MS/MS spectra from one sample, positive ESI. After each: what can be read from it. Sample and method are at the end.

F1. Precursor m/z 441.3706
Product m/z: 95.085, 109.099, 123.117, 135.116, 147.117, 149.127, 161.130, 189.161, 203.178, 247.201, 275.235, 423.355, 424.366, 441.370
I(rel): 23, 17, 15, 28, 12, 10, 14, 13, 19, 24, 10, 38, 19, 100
ann: C7H11+, C8H13+, C9H15+, C10H15+, C11H15+, -, C12H17+, C14H21+, C15H23+, C17H27O+, C19H31O+, C30H47O+ loss of H2O, -, C30H49O2+ (precursor)
ID: Composition C30H49O2+; not identified further. Retention 8.2 min.

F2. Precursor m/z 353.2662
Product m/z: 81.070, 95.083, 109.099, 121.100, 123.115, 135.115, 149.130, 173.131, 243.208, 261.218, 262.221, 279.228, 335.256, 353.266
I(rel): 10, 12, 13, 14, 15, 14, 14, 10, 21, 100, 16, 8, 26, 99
ann: C6H9+, C7H11+, C8H13+, C9H13+, C9H15+, C10H15+, C11H17+, C13H17+, C18H27+, C18H29O+ loss of C3H8O3, -, C18H31O2+ loss of C3H6O2, C21H35O3+ loss of H2O, C21H37O4+ (precursor)
ID: Composition C21H37O4+; not identified further. Retention 8.5 min.

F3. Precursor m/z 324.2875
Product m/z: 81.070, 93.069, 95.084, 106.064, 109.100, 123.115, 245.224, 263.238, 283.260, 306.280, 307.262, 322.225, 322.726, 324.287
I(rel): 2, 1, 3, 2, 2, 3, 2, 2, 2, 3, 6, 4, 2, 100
ann: C6H9+, C7H9+, C7H11+, C7H8N+, C8H13+, C9H15+, C18H29+ loss of C2H9NO2, -, C18H35O2+ loss of C2H3N, -, C20H35O2+ loss of NH3, -, -, C20H38NO2+ (precursor)
ID: Composition C20H38NO2+; not identified further. Retention 8.5 min.

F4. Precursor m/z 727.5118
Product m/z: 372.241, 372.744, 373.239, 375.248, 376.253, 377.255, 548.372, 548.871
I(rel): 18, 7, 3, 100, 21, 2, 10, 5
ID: Composition C42H72NaO8+; not identified further. Retention 8.6 min.

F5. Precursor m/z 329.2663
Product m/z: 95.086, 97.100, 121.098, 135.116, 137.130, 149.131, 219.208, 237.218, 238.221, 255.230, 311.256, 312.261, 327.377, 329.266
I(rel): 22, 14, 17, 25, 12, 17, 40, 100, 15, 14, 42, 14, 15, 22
ann: C7H11+, C7H13+, -, C10H15+, C10H17+, C11H17+, C16H27+, C16H29O+ loss of C3H8O3, -, C16H31O2+ loss of C3H6O2, C19H35O3+ loss of H2O, -, -, C19H37O4+ (precursor)
ID: Composition C19H37O4+; not identified further. Retention 8.7 min.

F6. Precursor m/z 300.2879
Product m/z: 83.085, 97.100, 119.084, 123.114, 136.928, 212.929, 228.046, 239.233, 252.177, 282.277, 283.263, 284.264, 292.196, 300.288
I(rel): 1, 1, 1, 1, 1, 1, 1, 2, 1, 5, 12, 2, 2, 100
ann: C6H11+, C7H13+, C9H11+, C9H15+, -, -, -, C16H31O+ loss of C2H7NO, -, C18H36NO+ loss of H2O, C18H35O2+ loss of NH3, -, -, C18H38NO2+ (precursor)
ID: Likely formula C18H37NO2 ([M+H]+, ion C18H38NO2+). Retention 8.9 min.
Possible structures for C18H37NO2 [M+H]+ (probability): Palmitoylethanolamide, CCCCCCCCCCCCCCCC(=O)NCCO, p=13% | N-(3-hydroxypropyl)pentadecanamide, CCCCCCCCCCCCCCC(=O)NCCCO, p=3% | other, p=84%

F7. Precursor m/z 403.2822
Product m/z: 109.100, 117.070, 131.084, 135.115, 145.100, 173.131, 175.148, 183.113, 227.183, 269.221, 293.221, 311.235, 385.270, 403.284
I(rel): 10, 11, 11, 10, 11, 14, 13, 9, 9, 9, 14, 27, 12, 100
ann: C8H13+, C9H9+, C10H11+, C10H15+, C11H13+, C13H17+, C13H19+, C14H15+, -, -, C22H29+, C22H31O+ loss of C3H8O3, C25H37O3+ loss of H2O, C25H39O4+ (precursor)
ID: Best ion formula, uncertain: C25H39O4+. Retention 8.9 min.

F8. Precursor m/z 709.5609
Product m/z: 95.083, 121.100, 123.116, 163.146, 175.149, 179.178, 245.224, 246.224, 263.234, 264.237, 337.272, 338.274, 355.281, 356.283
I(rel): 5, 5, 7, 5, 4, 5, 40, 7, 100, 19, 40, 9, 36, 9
ann: C7H11+, C9H13+, C9H15+, C12H19+, -, C13H23+, C18H29+, -, C18H31O+, -, C21H37O3+, -, C21H39O4+, -
ID: Composition C42H77O8+; not identified further. Retention 9.2 min.

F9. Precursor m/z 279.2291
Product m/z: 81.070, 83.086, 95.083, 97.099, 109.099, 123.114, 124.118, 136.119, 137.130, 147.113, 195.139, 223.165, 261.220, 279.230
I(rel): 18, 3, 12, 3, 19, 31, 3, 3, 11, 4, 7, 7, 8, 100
ann: C6H9+, C6H11+, -, C7H13+, C8H13+, C9H15+, -, -, C10H17+, -, -, -, C18H29O+ loss of H2O, C18H31O2+ (precursor)
ID: Composition C18H31O2+; not identified further. Possibly formed in the source. Retention 9.2 min.

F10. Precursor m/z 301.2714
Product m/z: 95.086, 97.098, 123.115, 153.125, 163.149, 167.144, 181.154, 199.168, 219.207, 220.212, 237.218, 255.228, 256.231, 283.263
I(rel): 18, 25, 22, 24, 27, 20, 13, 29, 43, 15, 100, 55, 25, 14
ann: C7H11+, -, C9H15+, C10H17O+, -, -, -, C12H23O2+, C16H27+ loss of C2H10O3, -, C16H29O+ loss of C2H8O2, C16H31O2+ loss of C2H6O, -, C18H35O2+ loss of H2O
ID: Likely formula C18H36O3 ([M+H]+, ion C18H37O3+). Retention 9.3 min.
Possible structures for C18H36O3 [M+H]+ (probability): ethyl 10-hydroxyhexadecanoate, CCCCCCC(O)CCCCCCCCC(=O)OCC, p=6% | ethyl 11-hydroxyhexadecanoate, CCCCCC(O)CCCCCCCCCC(=O)OCC, p=5% | ethyl 16-hydroxyhexadecanoate, CCOC(=O)CCCCCCCCCCCCCCCO, p=4% | other, p=85%

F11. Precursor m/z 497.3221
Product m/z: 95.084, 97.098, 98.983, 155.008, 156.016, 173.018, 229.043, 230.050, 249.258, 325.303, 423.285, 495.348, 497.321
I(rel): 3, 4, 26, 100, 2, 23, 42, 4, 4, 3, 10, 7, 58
ann: -, -, H4O4P+, C3H8O5P+, -, C3H10O6P+, C6H14O7P+, -, -, -, C21H44O6P+ loss of C3H6O2, -, C24H50O8P+ (precursor)
ID: Lipid LPG O-18:1 (C24H49O8P, [M+H]+); chains and positions are not fixed. Retention 9.5 min.

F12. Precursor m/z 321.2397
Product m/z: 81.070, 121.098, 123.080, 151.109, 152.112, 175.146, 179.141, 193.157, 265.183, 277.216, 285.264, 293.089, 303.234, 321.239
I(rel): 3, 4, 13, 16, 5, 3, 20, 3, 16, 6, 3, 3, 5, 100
ann: C6H9+, -, C8H11O+, C10H15O+, -, C13H19+, C12H19O+, C13H21O+, -, C18H29O2+ loss of C2H4O, -, -, -, C20H33O3+ (precursor)
ID: Composition C20H33O3+; not identified further. Retention 9.5 min.

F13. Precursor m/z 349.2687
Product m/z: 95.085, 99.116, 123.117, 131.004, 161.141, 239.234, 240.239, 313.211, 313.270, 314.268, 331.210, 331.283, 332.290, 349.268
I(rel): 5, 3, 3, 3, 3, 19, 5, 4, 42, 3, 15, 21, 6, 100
ann: C7H11+, C7H15+, C9H15+, -, -, C16H31O+, -, -, C19H37O3+ loss of CHNa, -, -, -, -, C20H38NaO3+ (precursor)
ID: Composition C20H38NaO3+; not identified further. This ion alone may not settle the call. Retention 9.6 min.

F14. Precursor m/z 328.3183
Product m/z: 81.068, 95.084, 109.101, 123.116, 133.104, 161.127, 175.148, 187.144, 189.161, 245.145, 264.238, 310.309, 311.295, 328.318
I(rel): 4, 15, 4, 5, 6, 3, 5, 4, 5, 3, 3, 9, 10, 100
ann: C6H9+, C7H11+, C8H13+, C9H15+, -, -, C13H19+, -, -, -, -, C20H40NO+ loss of H2O, C20H39O2+ loss of NH3, C20H42NO2+ (precursor)
ID: Composition C20H42NO2+; not identified further. Retention 9.9 min.
Possible structures for C20H41NO2 [M+H]+ (probability): NAE 18:0, CCCCCCCCCCCCCCCCCC(=O)NCCO, p=26% | other, p=74%

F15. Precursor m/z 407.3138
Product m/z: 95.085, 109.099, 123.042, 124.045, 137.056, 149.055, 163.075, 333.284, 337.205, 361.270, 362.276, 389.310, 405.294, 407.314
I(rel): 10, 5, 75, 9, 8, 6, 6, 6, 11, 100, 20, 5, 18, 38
ann: C7H11+, C8H13+, C7H7O2+, -, -, -, C10H11O2+, -, -, C23H37O3+ loss of C2H6O, -, -, -, C25H43O4+ (precursor)
ID: Likely formula C25H42O4 ([M+H]+, ion C25H43O4+). Retention 10.1 min.

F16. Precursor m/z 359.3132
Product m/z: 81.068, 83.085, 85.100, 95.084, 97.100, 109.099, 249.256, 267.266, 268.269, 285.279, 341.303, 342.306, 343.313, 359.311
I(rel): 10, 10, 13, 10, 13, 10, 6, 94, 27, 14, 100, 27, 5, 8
ann: C6H9+, C6H11+, C6H13+, C7H11+, C7H13+, C8H13+, C18H33+, C18H35O+ loss of C3H8O3, -, -, C21H41O3+ loss of H2O, -, -, C21H43O4+ (precursor)
ID: Composition C21H43O4+; not identified further. Retention 10.5 min.

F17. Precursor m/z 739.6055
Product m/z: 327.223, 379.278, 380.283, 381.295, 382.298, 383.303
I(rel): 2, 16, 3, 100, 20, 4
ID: Composition C42H84NaO8+; not identified further. Retention 10.5 min.

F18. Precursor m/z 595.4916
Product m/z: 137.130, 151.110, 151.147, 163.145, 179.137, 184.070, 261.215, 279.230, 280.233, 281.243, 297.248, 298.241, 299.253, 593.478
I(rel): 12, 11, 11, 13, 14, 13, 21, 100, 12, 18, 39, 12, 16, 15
ann: C10H17+, C10H15O+, C11H19+, -, -, -, -, C18H31O2+, -, C18H33O2+, -, -, C18H35O3+, -
ID: Composition C36H67O6+; not identified further. Retention 10.7 min.

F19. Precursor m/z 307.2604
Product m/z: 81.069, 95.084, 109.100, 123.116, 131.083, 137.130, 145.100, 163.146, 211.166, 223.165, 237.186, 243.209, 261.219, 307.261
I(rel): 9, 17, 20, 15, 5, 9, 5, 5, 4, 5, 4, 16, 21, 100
ann: C6H9+, C7H11+, C8H13+, C9H15+, C10H11+, C10H17+, C11H13+, C12H19+, C13H23O2+ loss of C7H12, C14H23O2+ loss of C6H12, -, C18H27+ loss of C2H8O2, C18H29O+ loss of C2H6O, C20H35O2+ (precursor)
ID: C20H34O2, [M+H]+: FA 18:3 ethyl ester or an isomer (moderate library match). Retention 11.2 min.

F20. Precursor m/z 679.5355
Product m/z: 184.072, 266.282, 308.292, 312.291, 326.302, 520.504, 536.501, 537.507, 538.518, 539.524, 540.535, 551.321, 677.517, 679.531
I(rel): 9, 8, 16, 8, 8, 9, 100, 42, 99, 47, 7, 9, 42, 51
ann: C5H15NO4P+, C18H36N+, C20H38NO+, -, C20H40NO2+, C34H66NO2+, C34H66NO3+, -, -, -, -, -, -, C36H76N2O7P+ (precursor)
ID: Composition C36H76N2O7P+; not identified further. Retention 11.5 min.

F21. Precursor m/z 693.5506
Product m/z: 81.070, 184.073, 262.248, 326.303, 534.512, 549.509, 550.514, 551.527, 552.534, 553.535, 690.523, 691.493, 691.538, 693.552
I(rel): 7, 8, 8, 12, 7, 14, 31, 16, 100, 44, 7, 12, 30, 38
ann: C6H9+, -, -, C20H40NO2+, -, -, C35H68NO3+, -, -, -, -, -, -, C37H78N2O7P+ (precursor)
ID: Composition C37H78N2O7P+; not identified further. Likely class: Organic phosphoric acids and derivatives. Retention 11.9 min.

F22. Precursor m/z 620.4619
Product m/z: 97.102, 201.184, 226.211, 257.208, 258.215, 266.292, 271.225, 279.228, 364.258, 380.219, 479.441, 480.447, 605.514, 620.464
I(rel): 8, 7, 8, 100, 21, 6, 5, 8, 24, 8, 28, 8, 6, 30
ann: -, C12H25O2+, -, C15H29O3+, -, -, C16H31O3+, C18H31O2+, C18H39NO4P+, C17H35NO6P+, C31H59O3+, -, -, C33H67NO7P+ (precursor)
ID: Likely formula C33H66NO7P ([M+H]+, ion C33H67NO7P+). Likely class: Glycerophospholipids. Retention 12.2 min.

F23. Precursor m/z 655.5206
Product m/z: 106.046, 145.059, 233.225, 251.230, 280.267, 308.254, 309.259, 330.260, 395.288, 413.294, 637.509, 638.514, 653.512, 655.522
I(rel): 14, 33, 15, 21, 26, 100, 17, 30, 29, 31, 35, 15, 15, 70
ann: -, C5H9N2O3+, C17H29+, -, -, C19H34NO2+, -, C18H36NO4+, C22H39N2O4+, C22H41N2O5+, C37H69N2O6+ loss of H2O, -, -, C37H71N2O7+ (precursor)
ID: Likely formula C37H70N2O7 ([M+H]+, ion C37H71N2O7+). Retention 13.2 min.
Possible structures for C37H70N2O7 [M+H]+ (probability): CC(C)CCCCCCCCCCCC(=O)OC(CCCCCCCCCCCC(C)C)CC(=O)NCC(=O)NC(CO)C(=O)O, p=49% | NAGlySer 15:0/17:0, CCCCCCCCCCCCCCC(=O)OC(CCCCCCCC)CCCCCCCC(=O)NCC(=O)NC(CO)C(=O)O, p=5% | other, p=46%

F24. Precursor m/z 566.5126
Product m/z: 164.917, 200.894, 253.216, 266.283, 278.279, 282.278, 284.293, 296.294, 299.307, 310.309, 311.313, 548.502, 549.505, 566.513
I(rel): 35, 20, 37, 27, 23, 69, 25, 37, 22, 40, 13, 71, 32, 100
ann: -, -, C16H29O2+, C18H36N+, C19H36N+, C18H36NO+, C18H38NO+, C19H38NO+, -, C20H40NO+, -, C35H66NO3+ loss of H2O, -, C35H68NO4+ (precursor)
ID: Best ion formula, uncertain: C35H68NO4+. Retention 13.4 min.

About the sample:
Species: Mus musculus
MS platform: maXis
Study design: Mouse liver samples from models of steatohepatitis progressing to hepatocellular carcinoma (MUP-uPA diet model and STAM model) with different immune-deficient genotypes. Metabolomics compares genotypes against wild type.
Preparation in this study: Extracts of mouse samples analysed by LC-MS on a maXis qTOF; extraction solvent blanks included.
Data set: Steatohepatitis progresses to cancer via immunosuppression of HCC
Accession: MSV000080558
